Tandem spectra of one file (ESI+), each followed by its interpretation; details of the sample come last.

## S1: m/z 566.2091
69.0343 : 4 | 81.0341 : 4 | 85.0292 : 40 C4H5O2+ | 97.0292 : 25 C5H5O2+ | 101.0240 : 59 C4H5O3+ | 107.0498 : 100 C7H7O+ | 108.0530 : 5 | 109.0290 : 8 C6H5O2+ | 119.0344 : 32 C4H7O4+ | 127.0395 : 29 C6H7O3+ | 145.0501 : 22 C6H9O4+ | 227.0536 : 7 | 245.0672 : 7 C10H13O7+ | 263.0768 : 41 C10H15O8+
Interpretation: C23H36NO15+; most likely C23H32O15 as [M+NH4]+. No structure assigned. Retention time: 278 s.

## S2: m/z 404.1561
69.0343 : 20 C4H5O+ | 85.0294 : 24 C4H5O2+ | 97.0293 : 51 C5H5O2+ | 99.0449 : 6 C5H7O2+ | 101.0240 : 41 C4H5O3+ | 107.0498 : 100 C7H7O+ | 108.0528 : 8 | 119.0344 : 8 C4H7O4+ | 123.0446 : 7 C7H7O2+ | 127.0396 : 69 C6H7O3+ | 145.0499 : 14 C6H9O4+ | 263.0769 : 60 C10H15O8+ | 264.0804 : 12 | 373.1287 : 14
Interpretation: Composition C17H26NO10+; not identified further. Likely class: Saccharolipids. Retention time: 289 s.

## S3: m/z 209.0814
81.0344 : 32 C5H5O+ | 83.0499 : 27 C5H7O+ | 91.0549 : 32 C7H7+ | 95.0500 : 24 C6H7O+ | 106.0420 : 54 C7H6O+• | 121.0654 : 59 C8H9O+ | 149.0604 : 100 C9H9O2+ | 153.0916 : 25 C9H13O2+ | 164.0705 : 34 | 164.1076 : 24 | 177.0550 : 32 C10H9O3+ | 179.1550 : 32 | 192.0661 : 50 | 192.1020 : 61
Interpretation: Composition C11H13O4+; not identified further. Retention time: 285 s.

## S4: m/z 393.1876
72.0816 : 8 C4H10N+ | 84.0451 : 26 C4H6NO+ | 91.0549 : 9 C7H7+ | 96.0451 : 10 C5H6NO+ | 98.0607 : 10 C5H8NO+ | 126.0555 : 41 C6H8NO2+ | 138.0554 : 100 C7H8NO2+ | 144.0661 : 18 C6H10NO3+ | 144.1023 : 16 C7H14NO2+ | 151.0758 : 8 C9H11O2+ | 168.0659 : 29 C8H10NO3+ | 186.0769 : 14 C8H12NO4+ | 190.1080 : 15 C8H16NO4+ | 375.1775 : 25 C16H27N2O8+
Interpretation: C16H29N2O9+; most likely C16H28N2O9 as [M+H]+. No structure assigned. Retention time: 294 s.
Possible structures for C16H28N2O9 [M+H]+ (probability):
- CC(=O)NC1C(O)OC(CO)C(O)C1OC(C)C(=O)NC(C(=O)O)C(C)C (in silico) (0.10)
- CC(=O)NC(C=O)C(OC(C)C(=O)NC(C(=O)O)C(C)C)C(O)C(O)CO (in silico) (0.03)
- something else (0.87)

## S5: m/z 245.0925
107.0498 : 100 C7H7O+ | 108.0528 : 9 | 121.0403 : 57 C6H5N2O+ | 122.0609 : 8 C7H8NO+ | 139.0397 : 10 C7H7O3+ | 139.0508 : 49 C6H7N2O2+ | 145.9673 : 13 | 156.0424 : 15 | 171.0663 : 11 | 172.0513 : 29 | 191.9728 : 24 | 200.0460 : 23 | 218.0569 : 56 | 245.0932 : 16 precursor
Interpretation: C13H13N2O3+; most likely C13H12N2O3 as [M+H]+. No structure assigned. Retention time: 285 s.

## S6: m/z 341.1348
69.0343 : 18 C4H5O+ | 70.0659 : 9 C4H8N+ | 81.0343 : 20 C5H5O+ | 85.0290 : 10 C4H5O2+ | 97.0292 : 4 C5H5O2+ | 99.0447 : 9 C5H7O2+ | 107.0499 : 15 C7H7O+ | 111.0556 : 5 C5H7N2O+ | 133.0652 : 10 C9H9O+ | 145.0495 : 5 C6H9O4+ | 207.0772 : 100 C10H11N2O3+ | 208.0798 : 14 | 323.1258 : 20 C15H19N2O6+ | 341.1355 : 62 precursor
Interpretation: C15H21N2O7+; most likely C15H20N2O7 as [M+H]+. No structure assigned. Retention time: 301 s.

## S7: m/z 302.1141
84.0451 : 26 C4H6NO+ | 107.0498 : 35 C7H7O+ | 130.0655 : 16 C9H8N+ | 146.0607 : 23 C9H8NO+ | 157.0611 : 27 C6H9N2O3+ | 158.0607 : 28 C10H8NO+ | 160.0758 : 16 C10H10NO+ | 169.0610 : 19 C7H9N2O3+ | 185.0714 : 24 C11H9N2O+ | 211.0867 : 18 | 231.0765 : 19 | 239.0823 : 29 C14H11N2O2+ | 285.0875 : 42 C15H13N2O4+ | 302.1140 : 100 precursor
Interpretation: Composition C15H16N3O4+; not identified further. Retention time: 279 s.

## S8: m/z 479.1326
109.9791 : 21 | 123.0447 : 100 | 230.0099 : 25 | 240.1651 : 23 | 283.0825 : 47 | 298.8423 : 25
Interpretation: Unassigned. Retention time: 260 s.

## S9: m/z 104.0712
53.0394 : 3 | 58.0661 : 27 C3H8N+ | 60.0817 : 19 C3H10N+ | 68.0502 : 4 | 69.0344 : 22 C4H5O+ | 79.0550 : 6 | 86.0608 : 33 C4H8NO+ | 87.0448 : 100 C4H7O2+ | 88.0481 : 7 | 95.0499 : 5 | 104.0713 : 17 precursor
Interpretation: C4H10NO2+; most likely C4H9NO2 as [M+H]+. No structure assigned. Retention time: 296 s.
Possible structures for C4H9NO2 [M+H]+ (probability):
- gamma-Aminobutyric acid, NCCCC(=O)O (0.36)
- something else (0.64)

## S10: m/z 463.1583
205.0477 : 62 C9H10NaO4+ | 206.0512 : 6 | 266.0768 : 9 C11H15NaO6+• | 267.0833 : 1 | 463.1590 : 100 precursor
Interpretation: C21H28NaO10+; most likely C21H28O10 as [M+Na]+. No structure assigned. Retention time: 298 s.
Possible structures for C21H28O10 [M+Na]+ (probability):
- COc1cc(C(O)C(CO)Oc2c(OC)cc(C(O)C(O)CO)cc2OC)ccc1O (0.23)
- something else (0.77)

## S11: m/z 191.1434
58.0661 : 24 | 105.0706 : 51 C8H9+ | 107.0864 : 12 C8H11+ | 131.0862 : 13 C10H11+ | 133.0653 : 100 C9H9O+ | 133.1017 : 40 C10H13+ | 145.1017 : 12 C11H13+ | 146.0606 : 16 | 149.1330 : 15 C11H17+ | 164.0710 : 16 | 173.1088 : 15 | 173.1328 : 27 C13H17+ | 174.0554 : 12 | 191.1432 : 20 precursor
Interpretation: Composition C13H19O+; not identified further. Retention time: 261 s.

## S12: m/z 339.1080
69.0344 : 12 C4H5O+ | 70.0659 : 5 | 107.0495 : 3 | 117.0341 : 10 C8H5O+ | 121.0653 : 2 | 127.0393 : 6 C6H7O3+ | 145.0289 : 42 C9H5O2+ | 146.0320 : 5 | 149.0602 : 4 C9H9O2+ | 177.0552 : 100 C10H9O3+ | 178.0590 : 9 | 321.0970 : 6 | 339.1051 : 7
Interpretation: Composition C16H19O8+; not identified further. Likely class: Cinnamic acids and derivatives. Retention time: 280 s.

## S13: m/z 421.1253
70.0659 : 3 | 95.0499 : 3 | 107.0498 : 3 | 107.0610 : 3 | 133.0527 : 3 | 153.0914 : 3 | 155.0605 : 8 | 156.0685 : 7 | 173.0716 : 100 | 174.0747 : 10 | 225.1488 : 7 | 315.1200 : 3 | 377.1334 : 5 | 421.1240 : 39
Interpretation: No confident match or formula. Retention time: 297 s.

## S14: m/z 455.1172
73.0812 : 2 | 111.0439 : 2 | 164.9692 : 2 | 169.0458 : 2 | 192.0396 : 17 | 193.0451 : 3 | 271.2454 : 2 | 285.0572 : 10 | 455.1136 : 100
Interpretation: No annotation. Retention time: 291 s.

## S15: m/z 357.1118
76.0221 : 8 C2H6NS+ | 83.0612 : 12 C4H7N2+ | 84.0451 : 23 C4H6NO+ | 107.0498 : 100 C7H7O+ | 108.0530 : 3 | 122.0276 : 48 C3H8NO2S+ | 128.1073 : 10 C7H14NO+ | 130.0506 : 20 C5H8NO3+ | 142.0321 : 4 | 177.0549 : 4 | 228.0689 : 9 | 234.0445 : 4 C8H12NO5S+ | 251.0702 : 44 C8H15N2O5S+ | 357.1119 : 28 precursor
Interpretation: C15H21N2O6S+; most likely C15H20N2O6S as [M+H]+. No structure assigned. Likely class: Carboxylic acids and derivatives. Retention time: 279 s.

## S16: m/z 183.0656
95.0499 : 65 C6H7O+ | 113.9643 : 18 | 123.0447 : 85 C7H7O2+ | 124.0763 : 21 | 125.0604 : 24 C7H9O2+ | 131.9747 : 22 | 133.0290 : 100 C8H5O2+ | 137.0602 : 78 C8H9O2+ | 138.0917 : 19 | 140.0473 : 22 C7H8O3+• | 155.0706 : 28 C8H11O3+ | 165.0550 : 22 C9H9O3+ | 166.0863 : 26 | 183.0653 : 21 precursor
Interpretation: Composition C9H11O4+; not identified further. Retention time: 267 s.

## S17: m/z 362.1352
70.0659 : 4 | 91.0548 : 6 C7H7+ | 110.0719 : 100 C5H8N3+ | 111.0751 : 5 | 117.0704 : 5 C9H9+ | 123.0446 : 36 C7H7O2+ | 137.0599 : 7 C8H9O2+ | 145.0648 : 6 C10H9O+ | 156.0773 : 67 C6H10N3O2+ | 161.0602 : 4 C10H9O2+ | 205.0709 : 7 C8H13O6+ | 316.1298 : 8 | 344.1263 : 10 C17H18N3O5+ | 362.1352 : 48 precursor
Interpretation: C17H20N3O6+; most likely C17H19N3O6 as [M+H]+. No structure assigned. Likely class: Carboxylic acids and derivatives. Retention time: 281 s.

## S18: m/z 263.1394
70.0659 : 38 C4H8N+ | 85.0291 : 22 C4H5O2+ | 97.0291 : 28 C5H5O2+ | 101.0238 : 27 C4H5O3+ | 107.0500 : 29 C7H7O+ | 121.0650 : 20 C8H9O+ | 132.0663 : 39 C5H10NO3+ | 132.0813 : 87 C9H10N+ | 140.1074 : 18 C8H14NO+ | 146.0606 : 71 C9H8NO+ | 188.0711 : 100 C11H10NO2+ | 218.0814 : 16 C12H12NO3+ | 246.1134 : 23 C14H16NO3+ | 263.1396 : 85 precursor
Interpretation: Composition C14H19N2O3+; not identified further. Retention time: 289 s.

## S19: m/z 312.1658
61.0294 : 7 C2H5O2+ | 69.0344 : 12 C4H5O+ | 69.0707 : 14 C5H9+ | 85.0292 : 100 C4H5O2+ | 86.0325 : 5 | 87.0813 : 5 C5H11O+ | 91.0397 : 8 C3H7O3+ | 97.0292 : 22 C5H5O2+ | 109.0291 : 7 C6H5O2+ | 127.0395 : 31 C6H7O3+ | 133.0864 : 5 C6H13O3+ | 145.0500 : 57 C6H9O4+ | 163.0605 : 12 C6H11O5+ | 295.1401 : 5 C12H23O8+
Interpretation: C12H26NO8+; most likely C12H22O8 as [M+NH4]+. No structure assigned. Retention time: 289 s.

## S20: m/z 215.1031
72.0817 : 18 C4H10N+ | 74.0972 : 15 C4H12N+ | 80.0503 : 42 C5H6N+ | 81.0343 : 100 C5H5O+ | 113.0604 : 21 C6H9O2+ | 125.0714 : 18 C6H9N2O+ | 137.0713 : 50 C7H9N2O+ | 138.0550 : 18 C7H8NO2+ | 179.0823 : 24 C9H11N2O2+ | 188.0712 : 32 | 198.0764 : 16 C9H12NO4+ | 198.1137 : 29 | 198.1497 : 15 | 215.1033 : 41 precursor
Interpretation: C9H15N2O4+; most likely C9H14N2O4 as [M+H]+. No structure assigned. Likely class: Diazines. Retention time: 269 s.
Possible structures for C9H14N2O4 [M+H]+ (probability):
- 1-(5-methylpyrazin-2-yl)butane-1,2,3,4-tetrol, Cc1cnc(C(O)C(O)C(O)CO)cn1 (0.05)
- 1-(6-methylpyrazin-2-yl)butane-1,2,3,4-tetrol, Cc1cncc(C(O)C(O)C(O)CO)n1 (0.05)
- something else (0.90)

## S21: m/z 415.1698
84.0814 : 2 | 88.0763 : 4 C4H10NO+ | 154.0867 : 21 C8H12NO2+ | 172.0974 : 21 C8H14NO3+ | 208.0588 : 4 C8H11NNaO4+ | 212.0907 : 2 C8H15NNaO4+ | 226.0693 : 14 C8H13NNaO5+ | 228.1239 : 3 C11H18NO4+ | 244.0805 : 8 C8H15NNaO6+ | 245.1500 : 8 C11H21N2O4+ | 298.0894 : 4 | 316.1011 : 47 C11H19NNaO8+ | 317.1052 : 8 | 415.1693 : 100 precursor
Interpretation: C16H28N2NaO9+; most likely C16H28N2O9 as [M+Na]+. No structure assigned. Retention time: 292 s.
Possible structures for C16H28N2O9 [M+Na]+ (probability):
- CC(=O)NC1C(O)OC(CO)C(O)C1OC(C)C(=O)NC(C(=O)O)C(C)C (in silico) (0.09)
- CC(=O)NC(C=O)C(OC(C)C(=O)NC(C(=O)O)C(C)C)C(O)C(O)CO (in silico) (0.03)
- something else (0.88)

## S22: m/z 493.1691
86.0971 : 2 | 107.0499 : 1 | 137.0603 : 3 C8H9O2+ | 205.0478 : 65 C9H10NaO4+ | 206.0523 : 5 | 266.0770 : 9 C11H15NaO6+• | 267.0839 : 2 | 387.2752 : 4 | 493.1705 : 100 precursor
Interpretation: C22H30NaO11+; most likely C22H30O11 as [M+Na]+. No structure assigned. Retention time: 283 s.
Possible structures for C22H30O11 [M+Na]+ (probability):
- COc1cc(C(O)C(CO)Oc2c(OC)cc(C(O)C(O)CO)cc2OC)cc(OC)c1O (in silico) (0.18)
- something else (0.82)

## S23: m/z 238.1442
84.0816 : 5 C5H10N+ | 86.0609 : 6 C4H8NO+ | 86.0972 : 47 C5H12N+ | 89.0605 : 16 | 107.0498 : 100 C7H7O+ | 108.0530 : 10 | 132.1025 : 52 C6H14NO2+ | 133.0864 : 9 | 134.0969 : 7 C9H12N+ | 179.1185 : 6 | 180.0298 : 7 | 220.0975 : 9 | 221.1297 : 6 | 238.1409 : 9
Interpretation: C13H20NO3+; most likely C13H19NO3 as [M+H]+. No structure assigned. Retention time: 268 s.

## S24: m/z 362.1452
69.0341 : 8 C4H5O+ | 85.0289 : 11 C4H5O2+ | 97.0290 : 9 C5H5O2+ | 109.0288 : 11 C6H5O2+ | 110.0716 : 8 | 123.0445 : 100 C7H7O2+ | 124.0478 : 12 | 127.0395 : 14 C6H7O3+ | 133.0652 : 8 C9H9O+ | 137.0600 : 21 C8H9O2+ | 165.0913 : 9 C10H13O2+ | 183.1024 : 15 C10H15O3+ | 187.0601 : 16 | 205.0717 : 14 C8H13O6+
Interpretation: C15H24NO9+; most likely C15H20O9 as [M+NH4]+. No structure assigned. Likely class: Organooxygen compounds. Retention time: 276 s.

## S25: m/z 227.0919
71.0500 : 34 C4H7O+ | 95.0499 : 29 C6H7O+ | 96.0814 : 23 | 97.0656 : 22 C6H9O+ | 100.1128 : 71 | 109.0654 : 23 C7H9O+ | 113.0605 : 29 C6H9O2+ | 114.9621 : 28 | 133.1017 : 22 | 149.1075 : 26 | 167.0707 : 100 C9H11O3+ | 177.0552 : 27 C10H9O3+ | 191.1199 : 30 | 210.1137 : 30
Interpretation: C11H15O5+; most likely C11H14O5 as [M+H]+. No structure assigned. Retention time: 272 s.

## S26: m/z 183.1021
71.0500 : 20 C4H7O+ | 95.0499 : 18 C6H7O+ | 95.0863 : 15 C7H11+ | 99.0448 : 100 C5H7O2+ | 123.0448 : 18 C7H7O2+ | 123.0811 : 24 C8H11O+ | 124.0763 : 27 | 125.0602 : 23 C7H9O2+ | 127.0759 : 16 C7H11O2+ | 137.0966 : 17 C9H13O+ | 155.1071 : 19 C9H15O2+ | 165.0910 : 26 C10H13O2+ | 166.0862 : 29 | 183.1015 : 40 precursor
Interpretation: Composition C10H15O3+; not identified further. Retention time: 281 s.

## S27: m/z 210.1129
81.0706 : 1 C6H9+ | 95.0497 : 1 C6H7O+ | 134.0968 : 10 C9H12N+ | 150.0918 : 2 C9H12NO+ | 151.0870 : 3 | 162.0918 : 3 C10H12NO+ | 164.0710 : 3 C9H10NO2+ | 164.1075 : 15 C10H14NO+ | 167.1188 : 2 | 180.1026 : 6 C10H14NO2+ | 192.0659 : 1 | 192.1024 : 11 C11H14NO2+ | 193.0979 : 2 | 210.1130 : 100 precursor
Interpretation: Composition C11H16NO3+; not identified further. Retention time: 302 s.

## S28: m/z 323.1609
85.0291 : 6 C4H5O2+ | 144.0812 : 100 C10H10N+ | 145.0844 : 11 | 147.0916 : 14 C9H11N2+ | 149.0235 : 6 C8H5O3+ | 156.0808 : 6 C11H10N+ | 172.0970 : 19 C8H14NO3+ | 174.0767 : 8 C7H12NO4+ | 185.1079 : 18 C12H13N2+ | 245.1288 : 7 C14H17N2O2+ | 276.1241 : 6 C15H18NO4+ | 281.1505 : 7 C14H21N2O4+ | 305.1507 : 25 C16H21N2O4+ | 323.1615 : 43 precursor
Interpretation: C16H23N2O5+; most likely C16H22N2O5 as [M+H]+. No structure assigned. Retention time: 299 s.

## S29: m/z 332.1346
86.0606 : 2 | 87.0447 : 6 C4H7O2+ | 98.9850 : 18 | 104.0714 : 12 | 107.0498 : 100 C7H7O+ | 108.0529 : 7 | 110.0276 : 5 | 123.0447 : 15 C7H7O2+ | 135.0443 : 7 C8H7O2+ | 153.0552 : 33 C8H9O3+ | 166.0615 : 5 | 170.1182 : 7 C9H16NO2+ | 210.1127 : 6 C11H16NO3+ | 226.0755 : 5
Interpretation: C14H22NO8+; most likely C14H18O8 as [M+NH4]+. No structure assigned. Retention time: 284 s.

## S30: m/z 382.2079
85.0291 : 8 C4H5O2+ | 107.0496 : 7 C7H7O+ | 107.0861 : 31 C8H11+ | 109.1016 : 9 C8H13+ | 125.0969 : 8 C8H13O+ | 147.1169 : 20 C11H15+ | 153.0914 : 44 C9H13O2+ | 171.1020 : 100 C9H15O3+ | 172.1062 : 17 | 192.0434 : 18 C10H8O4+• | 203.1280 : 54 C10H19O4+ | 203.1795 : 29 | 204.1321 : 8 | 341.0934 : 21
Interpretation: C16H32NO9+; most likely C16H28O9 as [M+NH4]+. No structure assigned. Retention time: 296 s.

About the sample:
Sample origin: Cyrtopodium glutiniferum
MS platform: Q Exactive Plus
Preparation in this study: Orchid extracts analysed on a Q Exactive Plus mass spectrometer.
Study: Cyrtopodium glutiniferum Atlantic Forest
